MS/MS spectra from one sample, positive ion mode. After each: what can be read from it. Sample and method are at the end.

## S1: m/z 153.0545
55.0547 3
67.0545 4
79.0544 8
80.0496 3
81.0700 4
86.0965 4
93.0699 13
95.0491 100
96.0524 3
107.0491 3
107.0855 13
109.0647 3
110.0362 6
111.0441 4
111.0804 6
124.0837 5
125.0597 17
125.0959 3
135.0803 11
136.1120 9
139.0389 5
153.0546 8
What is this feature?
The ion is C8H9O3+. Possibly formed in the source. Confidence 1.00. tR 97 s.
Annotated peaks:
m/z 79.0544 C6H7+ (loss of C2H2O3)
m/z 95.0491 C6H7O+ (loss of C2H2O2)
m/z 111.0441 C6H7O2+ (loss of C2H2O)
m/z 125.0597 C7H9O2+ (loss of CO)
m/z 139.0389 C7H7O3+ (loss of CH2)
m/z 153.0546 C8H9O3+ (precursor)

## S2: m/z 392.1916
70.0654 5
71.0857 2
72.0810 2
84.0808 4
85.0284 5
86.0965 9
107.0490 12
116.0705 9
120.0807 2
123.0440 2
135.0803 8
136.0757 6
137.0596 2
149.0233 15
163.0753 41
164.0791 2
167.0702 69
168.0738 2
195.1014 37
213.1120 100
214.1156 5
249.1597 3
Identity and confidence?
The ion is C17H30NO9+. Class: Organooxygen compounds. Confidence 1.00. tR 99 s.
Annotated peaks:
m/z 85.0284 C4H5O2+
m/z 107.0490 C7H7O+
m/z 135.0803 C9H11O+
m/z 149.0233 C8H5O3+
m/z 163.0753 C10H11O2+
m/z 167.0702 C9H11O3+
m/z 195.1014 C11H15O3+
m/z 213.1120 C11H17O4+

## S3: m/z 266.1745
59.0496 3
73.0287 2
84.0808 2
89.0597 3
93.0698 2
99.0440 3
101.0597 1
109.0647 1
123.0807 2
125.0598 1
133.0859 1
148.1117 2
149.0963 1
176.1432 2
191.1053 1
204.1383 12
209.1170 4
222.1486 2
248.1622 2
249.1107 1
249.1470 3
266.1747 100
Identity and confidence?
The ion is C15H24NO3+. Confidence 0.99. tR 104 s.
Annotated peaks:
m/z 59.0496 C3H7O+
m/z 73.0287 C3H5O2+
m/z 84.0808 C5H10N+
m/z 93.0698 C7H9+
m/z 99.0440 C5H7O2+
m/z 101.0597 C5H9O2+
m/z 109.0647 C7H9O+
m/z 123.0807 C8H11O+
m/z 125.0598 C7H9O2+
m/z 148.1117 C10H14N+
m/z 149.0963 C10H13O+
m/z 176.1432 C12H18N+ (loss of C3H6O3)
m/z 204.1383 C13H18NO+ (loss of C2H6O2)
m/z 209.1170 C12H17O3+ (loss of C3H7N)
m/z 222.1486 C13H20NO2+ (loss of C2H4O)
m/z 249.1470 C15H21O3+ (loss of NH3)
m/z 266.1747 C15H24NO3+ (precursor)

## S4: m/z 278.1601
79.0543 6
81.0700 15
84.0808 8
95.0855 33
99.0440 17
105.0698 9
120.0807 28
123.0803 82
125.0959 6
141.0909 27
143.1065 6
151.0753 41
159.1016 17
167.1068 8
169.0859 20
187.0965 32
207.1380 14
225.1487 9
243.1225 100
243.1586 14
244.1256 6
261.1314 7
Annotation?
The ion is C12H24NO6+. Confidence 0.98. tR 107 s.
Annotated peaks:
m/z 79.0543 C6H7+
m/z 81.0700 C6H9+
m/z 95.0855 C7H11+
m/z 99.0440 C5H7O2+
m/z 105.0698 C8H9+
m/z 123.0803 C8H11O+
m/z 125.0959 C8H13O+
m/z 141.0909 C8H13O2+
m/z 143.1065 C8H15O2+
m/z 151.0753 C9H11O2+
m/z 159.1016 C8H15O3+
m/z 167.1068 C10H15O2+
m/z 169.0859 C9H13O3+
m/z 187.0965 C9H15O4+ (loss of C3H9NO2)
m/z 243.1225 C12H19O5+ (loss of H2O + NH3)

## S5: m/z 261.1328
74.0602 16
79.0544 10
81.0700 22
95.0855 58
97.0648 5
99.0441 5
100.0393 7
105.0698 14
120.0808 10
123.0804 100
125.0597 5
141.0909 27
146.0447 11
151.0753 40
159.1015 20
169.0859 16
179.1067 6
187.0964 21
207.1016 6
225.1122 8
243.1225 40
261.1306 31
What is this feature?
Likely formula C12H20O6 ([M+H]+, ion C12H21O6+). Confidence 0.81. tR 109 s.
Annotated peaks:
m/z 79.0544 C6H7+
m/z 81.0700 C6H9+
m/z 95.0855 C7H11+
m/z 97.0648 C6H9O+
m/z 99.0441 C5H7O2+
m/z 105.0698 C8H9+
m/z 123.0804 C8H11O+
m/z 125.0597 C7H9O2+
m/z 141.0909 C8H13O2+
m/z 151.0753 C9H11O2+
m/z 159.1015 C8H15O3+
m/z 169.0859 C9H13O3+ (loss of C3H8O3)
m/z 179.1067 C11H15O2+ (loss of CH6O4)
m/z 187.0964 C9H15O4+ (loss of C3H6O2)
m/z 207.1016 C12H15O3+ (loss of 3 H2O)
m/z 225.1122 C12H17O4+ (loss of 2 H2O)
m/z 243.1225 C12H19O5+ (loss of H2O)
m/z 261.1306 C12H21O6+ (precursor)

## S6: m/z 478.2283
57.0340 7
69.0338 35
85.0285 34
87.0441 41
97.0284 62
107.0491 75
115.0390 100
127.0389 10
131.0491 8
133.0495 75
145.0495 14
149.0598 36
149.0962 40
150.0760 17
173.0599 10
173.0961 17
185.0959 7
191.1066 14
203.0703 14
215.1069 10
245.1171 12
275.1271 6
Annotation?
The ion is C21H36NO11+. Class: Fatty Acyls. Confidence 1.00. tR 115 s.
Annotated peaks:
m/z 57.0340 C3H5O+
m/z 69.0338 C4H5O+
m/z 85.0285 C4H5O2+
m/z 87.0441 C4H7O2+
m/z 97.0284 C5H5O2+
m/z 107.0491 C7H7O+
m/z 115.0390 C5H7O3+
m/z 127.0389 C6H7O3+
m/z 131.0491 C9H7O+
m/z 133.0495 C5H9O4+
m/z 145.0495 C6H9O4+
m/z 149.0598 C9H9O2+
m/z 149.0962 C10H13O+
m/z 150.0760 C5H12NO4+
m/z 173.0599 C11H9O2+
m/z 173.0961 C12H13O+
m/z 185.0959 C13H13O+
m/z 191.1066 C12H15O2+
m/z 203.0703 C12H11O3+
m/z 215.1069 C14H15O2+
m/z 245.1171 C15H17O3+

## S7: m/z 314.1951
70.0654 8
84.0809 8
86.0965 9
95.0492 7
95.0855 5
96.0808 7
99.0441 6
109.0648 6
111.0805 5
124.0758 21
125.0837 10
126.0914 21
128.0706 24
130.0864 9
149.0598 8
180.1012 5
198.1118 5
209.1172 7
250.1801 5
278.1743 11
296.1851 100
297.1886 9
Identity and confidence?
The ion is C16H28NO5+. Confidence 0.98. tR 117 s.
Annotated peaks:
m/z 70.0654 C4H8N+
m/z 84.0809 C5H10N+
m/z 86.0965 C5H12N+
m/z 95.0492 C6H7O+
m/z 95.0855 C7H11+
m/z 96.0808 C6H10N+
m/z 99.0441 C5H7O2+
m/z 109.0648 C7H9O+
m/z 111.0805 C7H11O+
m/z 124.0758 C7H10NO+
m/z 126.0914 C7H12NO+
m/z 128.0706 C6H10NO2+
m/z 130.0864 C6H12NO2+
m/z 149.0598 C9H9O2+
m/z 180.1012 C10H14NO2+
m/z 198.1118 C10H16NO3+
m/z 209.1172 C12H17O3+
m/z 250.1801 C15H24NO2+ (loss of CH2O2 + H2O)
m/z 278.1743 C16H24NO3+ (loss of 2 H2O)
m/z 296.1851 C16H26NO4+ (loss of H2O)

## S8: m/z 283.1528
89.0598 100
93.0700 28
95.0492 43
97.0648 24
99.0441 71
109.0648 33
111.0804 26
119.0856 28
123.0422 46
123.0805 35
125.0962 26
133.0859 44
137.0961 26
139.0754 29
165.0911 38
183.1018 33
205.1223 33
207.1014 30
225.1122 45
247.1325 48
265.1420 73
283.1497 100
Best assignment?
Not annotated. tR 125 s.

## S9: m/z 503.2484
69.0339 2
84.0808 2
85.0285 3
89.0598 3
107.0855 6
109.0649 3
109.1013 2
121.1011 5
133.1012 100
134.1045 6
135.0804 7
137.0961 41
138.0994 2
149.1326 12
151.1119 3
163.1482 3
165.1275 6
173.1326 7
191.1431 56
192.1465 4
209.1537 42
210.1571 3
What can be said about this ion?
The ion is C24H39O11+. Class: Fatty Acyls. Confidence 1.00. tR 128 s.
Annotated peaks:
m/z 107.0855 C8H11+
m/z 121.1011 C9H13+
m/z 133.1012 C10H13+
m/z 135.0804 C9H11O+
m/z 137.0961 C9H13O+
m/z 149.1326 C11H17+
m/z 165.1275 C11H17O+
m/z 173.1326 C13H17+
m/z 191.1431 C13H19O+
m/z 209.1537 C13H21O2+

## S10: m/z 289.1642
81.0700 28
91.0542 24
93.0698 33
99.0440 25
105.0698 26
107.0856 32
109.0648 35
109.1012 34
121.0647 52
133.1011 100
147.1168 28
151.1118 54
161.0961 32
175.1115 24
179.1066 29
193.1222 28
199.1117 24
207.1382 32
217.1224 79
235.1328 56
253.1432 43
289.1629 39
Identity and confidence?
Likely formula C14H24O6 ([M+H]+, ion C14H25O6+). Confidence 0.95. tR 129 s.
Ranked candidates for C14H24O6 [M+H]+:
0.30 3,10-dihydroxy-4,9-dimethyldodec-6-enedioic acid, CC(CC=CCC(C)C(O)CC(=O)O)C(O)CC(=O)O
0.70 not listed
Annotated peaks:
m/z 81.0700 C6H9+
m/z 91.0542 C7H7+
m/z 93.0698 C7H9+
m/z 99.0440 C5H7O2+
m/z 105.0698 C8H9+
m/z 107.0856 C8H11+
m/z 109.0648 C7H9O+
m/z 109.1012 C8H13+
m/z 121.0647 C8H9O+
m/z 133.1011 C10H13+
m/z 147.1168 C11H15+
m/z 151.1118 C10H15O+
m/z 161.0961 C11H13O+
m/z 175.1115 C12H15O+
m/z 179.1066 C11H15O2+
m/z 193.1222 C12H17O2+ (loss of C2H8O4)
m/z 199.1117 C14H15O+ (loss of H10O5)
m/z 207.1382 C13H19O2+ (loss of CH6O4)
m/z 217.1224 C14H17O2+ (loss of H8O4)
m/z 235.1328 C14H19O3+ (loss of 3 H2O)
m/z 253.1432 C14H21O4+ (loss of 2 H2O)
m/z 289.1629 C14H25O6+ (precursor)

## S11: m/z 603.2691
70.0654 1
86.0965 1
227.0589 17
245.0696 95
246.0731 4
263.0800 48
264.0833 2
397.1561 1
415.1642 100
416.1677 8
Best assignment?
No annotation. tR 141 s.

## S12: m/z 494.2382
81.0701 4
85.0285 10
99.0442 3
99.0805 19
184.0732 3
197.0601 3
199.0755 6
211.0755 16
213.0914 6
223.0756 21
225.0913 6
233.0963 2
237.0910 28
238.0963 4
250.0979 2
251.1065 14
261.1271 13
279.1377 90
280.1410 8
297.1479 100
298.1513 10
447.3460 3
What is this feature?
Likely formula C25H32O9 ([M+NH4]+, ion C25H36NO9+). Confidence 0.99. tR 147 s.
Annotated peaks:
m/z 81.0701 C6H9+
m/z 85.0285 C4H5O2+
m/z 99.0805 C6H11O+
m/z 199.0755 C13H11O2+
m/z 211.0755 C14H11O2+
m/z 213.0914 C14H13O2+
m/z 223.0756 C15H11O2+
m/z 225.0913 C15H13O2+
m/z 237.0910 C16H13O2+
m/z 251.1065 C17H15O2+
m/z 261.1271 C19H17O+
m/z 297.1479 C19H21O3+

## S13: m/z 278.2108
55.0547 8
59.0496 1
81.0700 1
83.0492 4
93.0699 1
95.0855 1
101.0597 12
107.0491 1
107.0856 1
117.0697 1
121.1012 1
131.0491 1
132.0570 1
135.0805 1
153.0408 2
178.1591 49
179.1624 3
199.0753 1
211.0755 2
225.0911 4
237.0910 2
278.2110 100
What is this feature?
The ion is C17H28NO2+. Confidence 1.00. tR 149 s.
Annotated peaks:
m/z 55.0547 C4H7+
m/z 83.0492 C5H7O+
m/z 101.0597 C5H9O2+
m/z 178.1591 C12H20N+
m/z 278.2110 C17H28NO2+ (precursor)

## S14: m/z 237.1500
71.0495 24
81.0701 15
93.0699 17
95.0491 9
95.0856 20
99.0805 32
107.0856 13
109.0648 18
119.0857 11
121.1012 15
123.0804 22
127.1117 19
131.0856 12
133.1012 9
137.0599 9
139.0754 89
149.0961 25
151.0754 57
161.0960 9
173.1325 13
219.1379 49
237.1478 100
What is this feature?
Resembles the [M+H]+ spectrum of 1,7,7-Trimethyl-1,2,3,3a,5a,6,7,8-Octahydrocyclopenta[c]pentalene-4-Carboxylic Acid (CC1CCC2C(C(=O)O)=CC3CC(C)(C)CC132, m/z 235.1693); the precursor differs by +O -CH2. So [M+H]+ of C14H20O3. The scaffold is a hypothesis. tR 159 s.
Annotated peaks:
m/z 71.0495 C4H7O+
m/z 81.0701 C6H9+
m/z 93.0699 C7H9+
m/z 95.0491 C6H7O+
m/z 95.0856 C7H11+
m/z 107.0856 C8H11+
m/z 109.0648 C7H9O+
m/z 119.0857 C9H11+
m/z 121.1012 C9H13+
m/z 123.0804 C8H11O+
m/z 131.0856 C10H11+
m/z 133.1012 C10H13+
m/z 137.0599 C8H9O2+
m/z 139.0754 C8H11O2+ (loss of C6H10O)
m/z 149.0961 C10H13O+ (loss of C4H8O2)
m/z 151.0754 C9H11O2+ (loss of C5H10O)
m/z 161.0960 C11H13O+ (loss of C3H8O2)
m/z 219.1379 C14H19O2+ (loss of H2O)
m/z 237.1478 C14H21O3+ (precursor)

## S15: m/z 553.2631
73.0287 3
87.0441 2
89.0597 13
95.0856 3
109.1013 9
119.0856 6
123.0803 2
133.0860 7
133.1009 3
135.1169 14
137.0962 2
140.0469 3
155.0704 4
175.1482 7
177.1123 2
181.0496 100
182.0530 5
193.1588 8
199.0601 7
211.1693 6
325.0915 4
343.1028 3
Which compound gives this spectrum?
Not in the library, but it fragments like a known compound (CC1=C(CCC(C)OC2OC(COC(=O)c3cc(O)c(O)c(O)c3)C(O)C(O)C2O)C(C)(C)CC(=O)C1) offset by +28.0313 = +C2H4. So [M+H]+ of C28H40O11. The scaffold is a hypothesis. tR 164 s.
Annotated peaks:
m/z 95.0856 C7H11+
m/z 109.1013 C8H13+
m/z 119.0856 C9H11+
m/z 123.0803 C8H11O+
m/z 133.1009 C10H13+
m/z 135.1169 C10H15+
m/z 137.0962 C9H13O+
m/z 155.0704 C8H11O3+
m/z 175.1482 C13H19+
m/z 181.0496 C9H9O4+
m/z 193.1588 C13H21O+
m/z 199.0601 C9H11O5+
m/z 211.1693 C13H23O2+
m/z 325.0915 C15H17O8+
m/z 343.1028 C15H19O9+

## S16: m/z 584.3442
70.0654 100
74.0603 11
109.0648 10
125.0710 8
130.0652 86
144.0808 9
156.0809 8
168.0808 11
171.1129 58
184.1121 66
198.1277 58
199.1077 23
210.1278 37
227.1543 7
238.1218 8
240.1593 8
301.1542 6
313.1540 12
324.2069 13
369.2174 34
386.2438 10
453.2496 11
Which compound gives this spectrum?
Likely formula C31H45N5O6 ([M+H]+, ion C31H46N5O6+). Confidence 0.96. tR 173 s.
Annotated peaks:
m/z 70.0654 C4H8N+
m/z 74.0603 C3H8NO+
m/z 109.0648 C7H9O+
m/z 125.0710 C6H9N2O+
m/z 130.0652 C9H8N+
m/z 144.0808 C10H10N+
m/z 156.0809 C11H10N+
m/z 168.0808 C12H10N+
m/z 171.1129 C8H15N2O2+
m/z 184.1121 C13H14N+
m/z 198.1277 C14H16N+
m/z 199.1077 C9H15N2O3+
m/z 210.1278 C15H16N+
m/z 227.1543 C15H19N2+
m/z 238.1218 C16H16NO+
m/z 240.1593 C13H22NO3+
m/z 301.1542 C17H21N2O3+
m/z 313.1540 C18H21N2O3+
m/z 324.2069 C20H26N3O+
m/z 369.2174 C22H29N2O3+
m/z 386.2438 C22H32N3O3+
m/z 453.2496 C25H33N4O4+

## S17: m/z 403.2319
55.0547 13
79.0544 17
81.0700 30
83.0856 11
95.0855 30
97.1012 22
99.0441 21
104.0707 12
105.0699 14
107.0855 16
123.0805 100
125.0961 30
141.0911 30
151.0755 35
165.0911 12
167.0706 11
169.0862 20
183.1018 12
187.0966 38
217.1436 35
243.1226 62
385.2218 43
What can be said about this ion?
Formula C20H34O8 ([M+H]+), rings plus double bonds: 4. No structure assigned. tR 174 s.
Annotated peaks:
m/z 55.0547 C4H7+
m/z 79.0544 C6H7+
m/z 81.0700 C6H9+
m/z 83.0856 C6H11+
m/z 95.0855 C7H11+
m/z 97.1012 C7H13+
m/z 99.0441 C5H7O2+
m/z 105.0699 C8H9+
m/z 107.0855 C8H11+
m/z 123.0805 C8H11O+
m/z 125.0961 C8H13O+
m/z 141.0911 C8H13O2+
m/z 151.0755 C9H11O2+
m/z 165.0911 C10H13O2+
m/z 167.0706 C9H11O3+
m/z 169.0862 C9H13O3+
m/z 183.1018 C10H15O3+
m/z 187.0966 C9H15O4+
m/z 217.1436 C11H21O4+
m/z 243.1226 C12H19O5+
m/z 385.2218 C20H33O7+ (loss of H2O)

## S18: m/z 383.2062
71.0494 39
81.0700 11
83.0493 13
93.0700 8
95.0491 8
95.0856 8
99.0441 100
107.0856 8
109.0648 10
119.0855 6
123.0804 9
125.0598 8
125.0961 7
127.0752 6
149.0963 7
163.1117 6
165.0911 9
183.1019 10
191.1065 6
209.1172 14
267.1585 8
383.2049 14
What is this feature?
The ion is C20H31O7+. Another ion of the same compound would help confirm this. Confidence 0.92. tR 175 s.
Annotated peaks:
m/z 71.0494 C4H7O+
m/z 81.0700 C6H9+
m/z 83.0493 C5H7O+
m/z 93.0700 C7H9+
m/z 95.0491 C6H7O+
m/z 95.0856 C7H11+
m/z 99.0441 C5H7O2+
m/z 107.0856 C8H11+
m/z 109.0648 C7H9O+
m/z 119.0855 C9H11+
m/z 123.0804 C8H11O+
m/z 125.0598 C7H9O2+
m/z 125.0961 C8H13O+
m/z 127.0752 C7H11O2+
m/z 149.0963 C10H13O+
m/z 163.1117 C11H15O+
m/z 165.0911 C10H13O2+
m/z 183.1019 C10H15O3+
m/z 191.1065 C12H15O2+
m/z 209.1172 C12H17O3+
m/z 267.1585 C15H23O4+
m/z 383.2049 C20H31O7+ (precursor)

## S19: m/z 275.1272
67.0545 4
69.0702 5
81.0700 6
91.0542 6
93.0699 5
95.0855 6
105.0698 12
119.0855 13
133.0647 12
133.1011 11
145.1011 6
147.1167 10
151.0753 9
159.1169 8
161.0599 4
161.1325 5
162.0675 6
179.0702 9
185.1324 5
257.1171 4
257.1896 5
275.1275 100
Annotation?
The ion is C16H19O4+. Confidence 1.00. tR 187 s.
Annotated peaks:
m/z 67.0545 C5H7+
m/z 69.0702 C5H9+
m/z 81.0700 C6H9+
m/z 91.0542 C7H7+
m/z 93.0699 C7H9+
m/z 95.0855 C7H11+
m/z 105.0698 C8H9+
m/z 119.0855 C9H11+
m/z 133.0647 C9H9O+
m/z 133.1011 C10H13+
m/z 145.1011 C11H13+
m/z 147.1167 C11H15+
m/z 151.0753 C9H11O2+
m/z 159.1169 C12H15+
m/z 161.0599 C10H9O2+
m/z 161.1325 C12H17+
m/z 162.0675 C10H10O2+•
m/z 179.0702 C10H11O3+ (loss of C6H8O)
m/z 185.1324 C14H17+ (loss of C2H2O4)
m/z 257.1171 C16H17O3+ (loss of H2O)
m/z 275.1275 C16H19O4+ (precursor)

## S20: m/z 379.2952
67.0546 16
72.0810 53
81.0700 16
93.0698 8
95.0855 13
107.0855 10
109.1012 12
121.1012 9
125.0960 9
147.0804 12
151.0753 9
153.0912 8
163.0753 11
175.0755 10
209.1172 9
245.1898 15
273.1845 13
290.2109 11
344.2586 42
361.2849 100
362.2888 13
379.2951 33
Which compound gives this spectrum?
Likely formula C22H38N2O3 ([M+H]+, ion C22H39N2O3+). Confidence 0.71. tR 190 s.
Annotated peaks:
m/z 67.0546 C5H7+
m/z 72.0810 C4H10N+
m/z 81.0700 C6H9+
m/z 93.0698 C7H9+
m/z 95.0855 C7H11+
m/z 107.0855 C8H11+
m/z 109.1012 C8H13+
m/z 121.1012 C9H13+
m/z 125.0960 C8H13O+
m/z 147.0804 C10H11O+
m/z 151.0753 C9H11O2+
m/z 153.0912 C9H13O2+
m/z 163.0753 C10H11O2+
m/z 175.0755 C11H11O2+
m/z 209.1172 C12H17O3+
m/z 245.1898 C17H25O+
m/z 290.2109 C18H28NO2+ (loss of C4H11NO)
m/z 344.2586 C22H34NO2+ (loss of H2O + NH3)
m/z 361.2849 C22H37N2O2+ (loss of H2O)
m/z 379.2951 C22H39N2O3+ (precursor)

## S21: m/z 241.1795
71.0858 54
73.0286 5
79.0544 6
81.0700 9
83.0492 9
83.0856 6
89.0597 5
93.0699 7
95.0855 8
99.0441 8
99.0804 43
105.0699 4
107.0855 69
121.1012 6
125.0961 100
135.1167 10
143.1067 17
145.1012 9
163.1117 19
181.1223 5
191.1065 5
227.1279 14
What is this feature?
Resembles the [M+H]+ spectrum of FA 18:3;O (m/z 295.2268); the precursor differs by -C4H6. So [M+H]+ of C14H24O3. The scaffold is a hypothesis. tR 203 s.
Annotated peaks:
m/z 71.0858 C5H11+
m/z 79.0544 C6H7+
m/z 81.0700 C6H9+
m/z 83.0492 C5H7O+
m/z 83.0856 C6H11+
m/z 93.0699 C7H9+
m/z 95.0855 C7H11+
m/z 99.0804 C6H11O+
m/z 105.0699 C8H9+
m/z 107.0855 C8H11+
m/z 121.1012 C9H13+
m/z 125.0961 C8H13O+
m/z 135.1167 C10H15+
m/z 145.1012 C11H13+ (loss of C3H12O3)
m/z 163.1117 C11H15O+ (loss of C3H10O2)
m/z 181.1223 C11H17O2+ (loss of C3H8O)

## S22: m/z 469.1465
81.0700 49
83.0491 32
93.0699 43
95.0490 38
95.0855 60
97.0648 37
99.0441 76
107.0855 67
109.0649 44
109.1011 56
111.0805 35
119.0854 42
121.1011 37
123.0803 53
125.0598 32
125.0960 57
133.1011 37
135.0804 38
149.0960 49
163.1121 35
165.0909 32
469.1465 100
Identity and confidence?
Ion formula probably C23H26NaO9+. Another ion of the same compound would help confirm this. Confidence 0.62. tR 207 s.
Annotated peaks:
m/z 81.0700 C6H9+
m/z 83.0491 C5H7O+
m/z 93.0699 C7H9+
m/z 95.0490 C6H7O+
m/z 95.0855 C7H11+
m/z 97.0648 C6H9O+
m/z 99.0441 C5H7O2+
m/z 107.0855 C8H11+
m/z 109.0649 C7H9O+
m/z 109.1011 C8H13+
m/z 111.0805 C7H11O+
m/z 119.0854 C9H11+
m/z 121.1011 C9H13+
m/z 123.0803 C8H11O+
m/z 125.0598 C7H9O2+
m/z 125.0960 C8H13O+
m/z 133.1011 C10H13+
m/z 135.0804 C9H11O+
m/z 149.0960 C10H13O+
m/z 163.1121 C11H15O+
m/z 165.0909 C10H13O2+
m/z 469.1465 C23H26NaO9+ (precursor)

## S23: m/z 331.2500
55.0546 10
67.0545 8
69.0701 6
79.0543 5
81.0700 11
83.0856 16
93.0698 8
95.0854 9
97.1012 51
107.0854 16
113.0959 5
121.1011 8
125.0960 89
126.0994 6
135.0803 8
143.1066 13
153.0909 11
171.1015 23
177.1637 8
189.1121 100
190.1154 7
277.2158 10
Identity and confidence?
Likely formula C18H34O5 ([M+H]+, ion C18H35O5+). Confidence 0.98. tR 210 s.
Annotated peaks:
m/z 55.0546 C4H7+
m/z 67.0545 C5H7+
m/z 69.0701 C5H9+
m/z 79.0543 C6H7+
m/z 81.0700 C6H9+
m/z 83.0856 C6H11+
m/z 93.0698 C7H9+
m/z 95.0854 C7H11+
m/z 97.1012 C7H13+
m/z 107.0854 C8H11+
m/z 113.0959 C7H13O+
m/z 121.1011 C9H13+
m/z 125.0960 C8H13O+
m/z 135.0803 C9H11O+
m/z 143.1066 C8H15O2+
m/z 153.0909 C9H13O2+
m/z 171.1015 C9H15O3+
m/z 177.1637 C13H21+
m/z 189.1121 C9H17O4+
m/z 277.2158 C18H29O2+ (loss of 3 H2O)

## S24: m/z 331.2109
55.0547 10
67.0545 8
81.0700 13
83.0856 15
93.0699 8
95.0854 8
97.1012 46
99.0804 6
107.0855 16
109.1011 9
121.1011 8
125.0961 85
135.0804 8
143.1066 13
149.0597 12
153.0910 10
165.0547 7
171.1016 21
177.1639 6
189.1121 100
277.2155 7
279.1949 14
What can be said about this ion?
Likely formula C17H30O6 ([M+H]+, ion C17H31O6+). Confidence 0.96. tR 210 s.
Ranked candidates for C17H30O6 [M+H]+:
0.10 O=C(O)CCCCCCCOC(=O)CCCCCCCC(=O)O (in silico)
0.90 not listed
Annotated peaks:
m/z 55.0547 C4H7+
m/z 67.0545 C5H7+
m/z 81.0700 C6H9+
m/z 83.0856 C6H11+
m/z 93.0699 C7H9+
m/z 95.0854 C7H11+
m/z 97.1012 C7H13+
m/z 99.0804 C6H11O+
m/z 107.0855 C8H11+
m/z 109.1011 C8H13+
m/z 121.1011 C9H13+
m/z 125.0961 C8H13O+
m/z 135.0804 C9H11O+
m/z 143.1066 C8H15O2+
m/z 149.0597 C9H9O2+
m/z 153.0910 C9H13O2+
m/z 165.0547 C9H9O3+
m/z 171.1016 C9H15O3+
m/z 177.1639 C13H21+
m/z 189.1121 C9H17O4+

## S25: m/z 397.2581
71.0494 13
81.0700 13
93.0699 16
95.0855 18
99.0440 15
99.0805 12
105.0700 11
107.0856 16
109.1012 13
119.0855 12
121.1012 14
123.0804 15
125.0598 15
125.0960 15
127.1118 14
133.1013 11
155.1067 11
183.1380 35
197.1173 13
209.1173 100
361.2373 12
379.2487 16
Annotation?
The ion is C22H37O6+. Confidence 0.97. tR 211 s.
Annotated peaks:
m/z 71.0494 C4H7O+
m/z 81.0700 C6H9+
m/z 93.0699 C7H9+
m/z 95.0855 C7H11+
m/z 99.0440 C5H7O2+
m/z 99.0805 C6H11O+
m/z 105.0700 C8H9+
m/z 107.0856 C8H11+
m/z 109.1012 C8H13+
m/z 119.0855 C9H11+
m/z 121.1012 C9H13+
m/z 123.0804 C8H11O+
m/z 125.0598 C7H9O2+
m/z 125.0960 C8H13O+
m/z 127.1118 C8H15O+
m/z 133.1013 C10H13+
m/z 155.1067 C9H15O2+
m/z 183.1380 C11H19O2+
m/z 197.1173 C11H17O3+
m/z 209.1173 C12H17O3+
m/z 361.2373 C22H33O4+ (loss of 2 H2O)
m/z 379.2487 C22H35O5+ (loss of H2O)

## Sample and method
Source given for the study: environmental samples
Instrument: Q Exactive
Preparation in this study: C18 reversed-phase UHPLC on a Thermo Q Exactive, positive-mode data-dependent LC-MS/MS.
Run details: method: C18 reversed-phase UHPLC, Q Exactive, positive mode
Dataset: EMP 500 Metabolomics
